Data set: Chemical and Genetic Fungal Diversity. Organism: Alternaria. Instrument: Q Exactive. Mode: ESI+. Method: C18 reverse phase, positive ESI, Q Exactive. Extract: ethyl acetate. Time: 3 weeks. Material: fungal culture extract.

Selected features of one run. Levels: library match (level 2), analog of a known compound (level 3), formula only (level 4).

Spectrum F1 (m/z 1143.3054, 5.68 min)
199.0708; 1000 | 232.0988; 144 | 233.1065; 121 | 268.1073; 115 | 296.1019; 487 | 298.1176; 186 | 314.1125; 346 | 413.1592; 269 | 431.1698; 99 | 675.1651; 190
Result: Not annotated.

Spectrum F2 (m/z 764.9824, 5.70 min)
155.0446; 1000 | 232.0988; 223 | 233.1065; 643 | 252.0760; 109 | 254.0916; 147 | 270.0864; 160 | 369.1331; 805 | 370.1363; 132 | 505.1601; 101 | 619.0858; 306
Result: No confident match or formula.

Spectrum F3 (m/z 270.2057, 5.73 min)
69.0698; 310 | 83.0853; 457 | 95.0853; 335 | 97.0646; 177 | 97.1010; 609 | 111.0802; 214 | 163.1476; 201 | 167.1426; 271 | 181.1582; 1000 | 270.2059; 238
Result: The ion is C15H28NO3+. Confidence 0.99.
Peak assignments: 69.0698 C5H9+ | 83.0853 C6H11+ | 95.0853 C7H11+ | 97.0646 C6H9O+ | 97.1010 C7H13+ | 111.0802 C7H11O+ | 163.1476 C12H19+ | 167.1426 C11H19O+ | 181.1582 C12H21O+ (loss of C3H7NO2) | 270.2059 C15H28NO3+ (precursor)

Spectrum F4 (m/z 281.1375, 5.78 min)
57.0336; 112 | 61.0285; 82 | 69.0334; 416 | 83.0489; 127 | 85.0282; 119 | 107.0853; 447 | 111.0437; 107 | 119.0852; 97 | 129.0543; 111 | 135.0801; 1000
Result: The ion is C15H21O5+. Confidence 1.00.
Structure candidates for C15H22O6 [M+H-H2O]+, most likely first: Cc1ccc(C2OC(CO)C(O)C(C(O)CO)O2)cc1C, p=0.27 | Cc1ccc(C2OCC(O)C(C(O)C(O)CO)O2)cc1C, p=0.09 | Cc1ccc(C2OCC(O)C(C(O)C(O)CO)O2)c(C)c1, p=0.07 | something else, p=0.57
Peak assignments: 57.0336 C3H5O+ | 61.0285 C2H5O2+ | 69.0334 C4H5O+ | 83.0489 C5H7O+ | 85.0282 C4H5O2+ | 107.0853 C8H11+ | 111.0437 C6H7O2+ | 119.0852 C9H11+ | 129.0543 C6H9O3+ | 135.0801 C9H11O+

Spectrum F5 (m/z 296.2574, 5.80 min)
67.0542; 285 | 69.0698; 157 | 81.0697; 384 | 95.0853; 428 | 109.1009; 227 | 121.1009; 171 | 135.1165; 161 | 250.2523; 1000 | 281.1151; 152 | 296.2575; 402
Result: The ion is C18H34NO2+. Confidence 0.99.
Peak assignments: 67.0542 C5H7+ | 69.0698 C5H9+ | 81.0697 C6H9+ | 95.0853 C7H11+ | 109.1009 C8H13+ | 135.1165 C10H15+ | 250.2523 C17H32N+ (loss of CH2O2) | 296.2575 C18H34NO2+ (precursor)

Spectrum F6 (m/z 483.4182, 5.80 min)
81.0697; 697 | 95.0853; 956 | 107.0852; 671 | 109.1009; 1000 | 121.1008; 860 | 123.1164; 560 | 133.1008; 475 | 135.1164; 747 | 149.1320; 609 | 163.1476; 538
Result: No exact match. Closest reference: Protopanaxadiol, CC(C)=CCCC(C)(O)C1CCC2(C)C1C(O)CC1C3(C)CCC(O)C(C)(C)C3CCC12C ([M+H-2H2O]+ 425.3778), shifted by +58.0419 (+C3H6O). That gives C33H55O2+. The scaffold is a hypothesis.
Peak assignments: 81.0697 C6H9+ | 95.0853 C7H11+ | 107.0852 C8H11+ | 109.1009 C8H13+ | 123.1164 C9H15+ | 133.1008 C10H13+ | 135.1164 C10H15+ | 149.1320 C11H17+ | 163.1476 C12H19+

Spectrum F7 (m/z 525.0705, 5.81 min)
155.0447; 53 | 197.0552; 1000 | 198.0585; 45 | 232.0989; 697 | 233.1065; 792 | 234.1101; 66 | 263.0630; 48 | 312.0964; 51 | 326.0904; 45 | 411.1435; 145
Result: Unassigned.

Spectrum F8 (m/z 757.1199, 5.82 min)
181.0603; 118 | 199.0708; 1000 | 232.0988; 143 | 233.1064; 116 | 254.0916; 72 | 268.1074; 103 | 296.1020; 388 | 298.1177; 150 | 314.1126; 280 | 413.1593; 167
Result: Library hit: Verticillin D; C32H32N6O8S4; [M+H]+; N12C(=O)C3(C(C)O)SSC1(C(=O)N3C)C(O)C1(C34c5ccccc5NC3N3C(=O)C5(C(C)O)SSC3(C(=O)N5C)C4O)c3ccccc3NC21. (Organoheterocyclic compounds > Indoles and derivatives)

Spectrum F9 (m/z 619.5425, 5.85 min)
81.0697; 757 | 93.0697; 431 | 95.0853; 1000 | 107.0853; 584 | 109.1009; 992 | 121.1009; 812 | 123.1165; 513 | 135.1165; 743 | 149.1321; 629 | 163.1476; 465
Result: The ion is best explained as C43H71O2+.
Peak assignments: 81.0697 C6H9+ | 93.0697 C7H9+ | 95.0853 C7H11+ | 107.0853 C8H11+ | 109.1009 C8H13+ | 123.1165 C9H15+ | 135.1165 C10H15+ | 149.1321 C11H17+ | 163.1476 C12H19+

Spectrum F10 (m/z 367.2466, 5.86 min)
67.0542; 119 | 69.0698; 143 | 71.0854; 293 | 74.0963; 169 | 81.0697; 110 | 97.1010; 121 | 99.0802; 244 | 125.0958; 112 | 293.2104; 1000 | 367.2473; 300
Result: The ion is C21H35O5+. Confidence 0.96.
Peak assignments: 67.0542 C5H7+ | 69.0698 C5H9+ | 71.0854 C5H11+ | 81.0697 C6H9+ | 97.1010 C7H13+ | 99.0802 C6H11O+ | 125.0958 C8H13O+ | 293.2104 C18H29O3+ (loss of C3H6O2) | 367.2473 C21H35O5+ (precursor)

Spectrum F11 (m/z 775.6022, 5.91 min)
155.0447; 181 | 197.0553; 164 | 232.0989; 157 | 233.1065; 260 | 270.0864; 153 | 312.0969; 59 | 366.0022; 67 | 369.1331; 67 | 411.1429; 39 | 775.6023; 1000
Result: No confident match or formula.

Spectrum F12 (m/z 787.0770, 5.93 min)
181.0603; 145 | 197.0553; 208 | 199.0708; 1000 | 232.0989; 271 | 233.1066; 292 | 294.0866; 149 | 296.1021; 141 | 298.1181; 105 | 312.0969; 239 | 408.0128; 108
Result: No confident match or formula.

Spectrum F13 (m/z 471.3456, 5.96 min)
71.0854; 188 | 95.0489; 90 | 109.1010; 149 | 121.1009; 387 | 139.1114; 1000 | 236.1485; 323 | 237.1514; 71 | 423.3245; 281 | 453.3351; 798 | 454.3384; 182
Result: The ion is C30H47O4+. Confidence 1.00.
Peak assignments: 71.0854 C5H11+ | 95.0489 C6H7O+ | 109.1010 C8H13+ | 139.1114 C9H15O+ | 423.3245 C29H43O2+ (loss of CH4O2) | 453.3351 C30H45O3+ (loss of H2O)

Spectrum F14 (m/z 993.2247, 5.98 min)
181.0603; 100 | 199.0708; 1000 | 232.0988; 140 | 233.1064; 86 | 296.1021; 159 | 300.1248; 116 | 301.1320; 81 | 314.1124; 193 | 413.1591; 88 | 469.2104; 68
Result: Unknown.

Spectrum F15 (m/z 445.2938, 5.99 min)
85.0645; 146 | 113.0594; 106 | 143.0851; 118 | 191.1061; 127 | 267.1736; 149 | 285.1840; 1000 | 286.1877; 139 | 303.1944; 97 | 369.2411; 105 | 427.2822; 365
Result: The ion is C27H41O5+. Class: Steroids and steroid derivatives. Confidence 1.00.
Peak assignments: 85.0645 C5H9O+ | 113.0594 C6H9O2+ | 143.0851 C11H11+ | 191.1061 C12H15O2+ | 267.1736 C19H23O+ | 285.1840 C19H25O2+ | 303.1944 C19H27O3+ | 369.2411 C24H33O3+ (loss of C3H8O2) | 427.2822 C27H39O4+ (loss of H2O)

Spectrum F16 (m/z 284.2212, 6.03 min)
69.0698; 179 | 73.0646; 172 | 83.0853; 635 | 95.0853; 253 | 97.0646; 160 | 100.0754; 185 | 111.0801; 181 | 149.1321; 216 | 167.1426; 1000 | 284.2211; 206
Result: The ion is C16H30NO3+. Confidence 0.93.
Peak assignments: 69.0698 C5H9+ | 73.0646 C4H9O+ | 83.0853 C6H11+ | 95.0853 C7H11+ | 97.0646 C6H9O+ | 100.0754 C5H10NO+ | 111.0801 C7H11O+ | 149.1321 C11H17+ | 167.1426 C11H19O+ | 284.2211 C16H30NO3+ (precursor)

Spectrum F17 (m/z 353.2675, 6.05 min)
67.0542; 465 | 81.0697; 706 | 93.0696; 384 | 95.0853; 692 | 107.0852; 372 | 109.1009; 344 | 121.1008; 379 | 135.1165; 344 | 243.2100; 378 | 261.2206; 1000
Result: Lipid MG 18:3 (C21H36O4, [M+H]+); chains and positions are not fixed. Confidence 0.93.
Peak assignments: 67.0542 C5H7+ | 81.0697 C6H9+ | 93.0696 C7H9+ | 95.0853 C7H11+ | 107.0852 C8H11+ | 109.1009 C8H13+ | 135.1165 C10H15+ | 243.2100 C18H27+ | 261.2206 C18H29O+ (loss of C3H8O3)

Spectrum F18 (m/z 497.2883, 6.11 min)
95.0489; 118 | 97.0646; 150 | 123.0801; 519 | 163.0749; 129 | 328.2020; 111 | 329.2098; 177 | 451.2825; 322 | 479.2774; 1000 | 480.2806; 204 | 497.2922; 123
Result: The ion is C30H41O6+. Confidence 1.00.
Peak assignments: 95.0489 C6H7O+ | 97.0646 C6H9O+ | 123.0801 C8H11O+ | 163.0749 C10H11O2+ | 328.2020 C21H28O3+• | 329.2098 C21H29O3+ | 451.2825 C29H39O4+ (loss of CH2O2) | 479.2774 C30H39O5+ (loss of H2O) | 497.2922 C30H41O6+ (precursor)

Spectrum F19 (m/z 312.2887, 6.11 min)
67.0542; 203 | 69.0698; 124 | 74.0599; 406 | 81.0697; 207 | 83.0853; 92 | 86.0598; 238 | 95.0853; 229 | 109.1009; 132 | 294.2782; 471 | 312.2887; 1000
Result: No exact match. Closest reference: SPB 17:1;O2 ([M+H]+ 286.2741), shifted by +26.0157 (+C2H2). That gives C19H37NO2 ([M+H]+). The link is tentative.
Peak assignments: 67.0542 C5H7+ | 69.0698 C5H9+ | 74.0599 C3H8NO+ | 81.0697 C6H9+ | 83.0853 C6H11+ | 86.0598 C4H8NO+ | 95.0853 C7H11+ | 109.1009 C8H13+ | 294.2782 C19H36NO+ (loss of H2O) | 312.2887 C19H38NO2+ (precursor)

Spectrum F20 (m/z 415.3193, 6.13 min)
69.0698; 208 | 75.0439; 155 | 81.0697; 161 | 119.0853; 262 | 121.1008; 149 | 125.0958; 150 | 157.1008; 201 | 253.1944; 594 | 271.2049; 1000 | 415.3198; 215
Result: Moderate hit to diosgenin, CC1CCC2(OC1)OC1CC3C4CC=C5CC(O)CCC5(C)C4CCC3(C)C1C2C; C27H42O3 as [M+H]+. The formula is firmer than the structure.
Peak assignments: 81.0697 C6H9+ | 119.0853 C9H11+ | 157.1008 C12H13+ | 253.1944 C19H25+ | 271.2049 C19H27O+ | 415.3198 C27H43O3+ (precursor)

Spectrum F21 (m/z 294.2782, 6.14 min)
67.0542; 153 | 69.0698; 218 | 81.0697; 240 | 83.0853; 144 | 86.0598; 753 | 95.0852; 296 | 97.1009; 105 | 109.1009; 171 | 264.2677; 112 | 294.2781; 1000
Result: The ion is C19H36NO+. Confidence 0.99.
Peak assignments: 67.0542 C5H7+ | 69.0698 C5H9+ | 81.0697 C6H9+ | 83.0853 C6H11+ | 86.0598 C4H8NO+ | 95.0852 C7H11+ | 97.1009 C7H13+ | 109.1009 C8H13+ | 264.2677 C18H34N+ (loss of CH2O) | 294.2781 C19H36NO+ (precursor)

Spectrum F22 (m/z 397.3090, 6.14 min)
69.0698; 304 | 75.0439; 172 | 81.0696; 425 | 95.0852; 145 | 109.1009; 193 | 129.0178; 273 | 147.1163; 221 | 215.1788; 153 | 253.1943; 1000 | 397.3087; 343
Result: The ion is C27H41O2+. Confidence 1.00.
Peak assignments: 69.0698 C5H9+ | 75.0439 C3H7O2+ | 81.0696 C6H9+ | 95.0852 C7H11+ | 109.1009 C8H13+ | 147.1163 C11H15+ | 215.1788 C16H23+ | 253.1943 C19H25+ | 397.3087 C27H41O2+ (precursor)

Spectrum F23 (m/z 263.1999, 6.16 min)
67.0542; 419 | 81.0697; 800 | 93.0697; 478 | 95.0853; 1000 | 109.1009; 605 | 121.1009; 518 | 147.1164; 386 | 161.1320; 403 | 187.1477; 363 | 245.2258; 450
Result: The ion is C17H27O2+. Confidence 1.00.
Peak assignments: 67.0542 C5H7+ | 81.0697 C6H9+ | 93.0697 C7H9+ | 95.0853 C7H11+ | 109.1009 C8H13+ | 147.1164 C11H15+ | 161.1320 C12H17+ | 187.1477 C14H19+ (loss of C3H8O2)

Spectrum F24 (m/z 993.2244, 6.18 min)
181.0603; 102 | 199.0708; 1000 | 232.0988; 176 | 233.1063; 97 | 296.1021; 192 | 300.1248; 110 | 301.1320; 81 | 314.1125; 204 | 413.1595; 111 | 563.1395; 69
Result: Not annotated.

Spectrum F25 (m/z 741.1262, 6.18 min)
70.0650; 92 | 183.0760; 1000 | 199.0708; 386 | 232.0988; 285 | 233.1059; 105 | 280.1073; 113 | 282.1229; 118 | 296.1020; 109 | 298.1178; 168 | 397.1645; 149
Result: No confident match or formula.

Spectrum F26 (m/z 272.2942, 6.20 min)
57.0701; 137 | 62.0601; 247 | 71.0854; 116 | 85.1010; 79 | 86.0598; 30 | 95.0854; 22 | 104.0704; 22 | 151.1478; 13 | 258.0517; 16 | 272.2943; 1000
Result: C17H38NO+; most likely C17H37NO as [M+H]+. No structure assigned. Confidence 0.96.
Structure candidates for C17H37NO [M+H]+, most likely first: CCCCCCCCCCCCCC(C)NCCO (in silico), p=0.12 | 2-pentadecoxyethanamine, CCCCCCCCCCCCCCCOCCN, p=0.10 | something else, p=0.78
Peak assignments: 57.0701 C4H9+ | 62.0601 C2H8NO+ | 71.0854 C5H11+ | 85.1010 C6H13+ | 95.0854 C7H11+ | 272.2943 C17H38NO+ (precursor)

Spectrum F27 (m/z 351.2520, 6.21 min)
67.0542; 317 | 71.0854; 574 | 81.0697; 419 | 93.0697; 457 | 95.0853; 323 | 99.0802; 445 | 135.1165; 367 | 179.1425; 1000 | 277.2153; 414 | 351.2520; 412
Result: The ion is C21H35O4+. Confidence 1.00.
Peak assignments: 67.0542 C5H7+ | 71.0854 C5H11+ | 81.0697 C6H9+ | 93.0697 C7H9+ | 95.0853 C7H11+ | 99.0802 C6H11O+ | 135.1165 C10H15+ | 179.1425 C12H19O+ | 277.2153 C18H29O2+ (loss of C3H6O2) | 351.2520 C21H35O4+ (precursor)

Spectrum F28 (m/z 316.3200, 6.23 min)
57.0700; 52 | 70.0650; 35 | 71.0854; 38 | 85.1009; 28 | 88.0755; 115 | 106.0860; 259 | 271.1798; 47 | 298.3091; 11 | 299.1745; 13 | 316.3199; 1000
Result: The ion is C19H42NO2+. Confidence 1.00.
Peak assignments: 57.0700 C4H9+ | 71.0854 C5H11+ | 85.1009 C6H13+ | 298.3091 C19H40NO+ (loss of H2O) | 316.3199 C19H42NO2+ (precursor)

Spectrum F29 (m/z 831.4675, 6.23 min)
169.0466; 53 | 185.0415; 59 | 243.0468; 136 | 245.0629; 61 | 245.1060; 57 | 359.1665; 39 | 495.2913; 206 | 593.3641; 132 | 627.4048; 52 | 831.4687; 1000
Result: Unknown.

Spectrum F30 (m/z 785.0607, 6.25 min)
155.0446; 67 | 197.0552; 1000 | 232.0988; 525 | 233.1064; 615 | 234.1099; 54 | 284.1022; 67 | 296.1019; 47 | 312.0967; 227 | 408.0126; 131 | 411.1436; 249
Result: Unknown.
